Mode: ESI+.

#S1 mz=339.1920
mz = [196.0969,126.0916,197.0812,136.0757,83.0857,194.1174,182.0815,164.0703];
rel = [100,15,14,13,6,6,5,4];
assignment = ["C10H14NO3+","C7H12NO+","C10H13O4+","C8H10NO+","C6H11+","C11H16NO2+","C9H12NO3+","C9H10NO2+"]
What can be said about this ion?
Formula C17H26N2O5 ([M+H]+), rings plus double bonds: 6. No structure assigned. It comes off at 0.9 min.

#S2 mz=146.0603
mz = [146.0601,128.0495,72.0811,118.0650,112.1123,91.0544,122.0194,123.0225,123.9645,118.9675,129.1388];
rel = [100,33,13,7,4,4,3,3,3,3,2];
assignment = ["precursor","C9H6N+","","C8H8N+","","C7H7+","","","","",""]
What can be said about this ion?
Composition C9H8NO+; not identified further. It comes off at 0.9 min.

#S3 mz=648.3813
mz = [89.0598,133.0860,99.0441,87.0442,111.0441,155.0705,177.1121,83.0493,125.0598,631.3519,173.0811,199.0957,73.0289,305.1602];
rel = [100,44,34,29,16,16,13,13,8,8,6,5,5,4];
assignment = ["C4H9O2+","C6H13O3+","C5H7O2+","C4H7O2+","C6H7O2+","C8H11O3+","C8H17O4+","C5H7O+","C7H9O2+","C28H55O15+","C8H13O4+","C10H15O4+","C3H5O2+","C14H25O7+"]
Annotation?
Ion C28H58NO15+, likely [M+NH4]+ of C28H54O15; structure open. It comes off at 0.9 min.
Ranked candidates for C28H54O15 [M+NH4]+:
- OCCOCCOCCOCCOCCOCCOC1COC2C(OCCOCCOCCOCCOCCO)COC12 (in silico), p=14%
- something else, p=86%

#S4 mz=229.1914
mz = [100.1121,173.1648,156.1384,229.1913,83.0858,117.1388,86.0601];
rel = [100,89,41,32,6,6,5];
assignment = ["C6H14N+","C9H21N2O+","C9H18NO+","precursor","C6H11+","C6H17N2+","C4H8NO+"]
What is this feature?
Ion C12H25N2O2+, likely [M+H]+ of C12H24N2O2; structure open. Likely class: Carboxylic acids and derivatives. It comes off at 1.0 min.
Ranked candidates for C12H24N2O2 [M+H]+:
- N-[6-(propanoylamino)hexyl]propanamide, CCC(=O)NCCCCCCNC(=O)CC, p=52%
- something else, p=48%

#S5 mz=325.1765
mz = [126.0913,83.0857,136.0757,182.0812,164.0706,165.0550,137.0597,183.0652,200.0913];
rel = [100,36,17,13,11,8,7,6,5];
assignment = ["C7H12NO+","C6H11+","C8H10NO+","C9H12NO3+","C9H10NO2+","C9H9O3+","C8H9O2+","C9H11O4+","C9H14NO4+"]
Which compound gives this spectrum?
Ion formula probably C16H25N2O5+. It comes off at 1.1 min.

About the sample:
The study covers: Homo sapiens, Solanum lycopersicum
MS platform: Q Exactive
Preparation in this study: Extraction in 70/30 MeOH/water, Oasis HLB SPE, resuspended with amitriptyline internal standard. UHPLC Kinetex C18 or C18 polar column, water/acetonitrile with formic acid, Q Exactive positive mode, data-dependent MS2.
Extract: 70/30 methanol/water, SPE
Group: mixture percent fecal 1_fecal 2_tomato_serum: 0_25_0_75
Material: mixture of extracts
Method: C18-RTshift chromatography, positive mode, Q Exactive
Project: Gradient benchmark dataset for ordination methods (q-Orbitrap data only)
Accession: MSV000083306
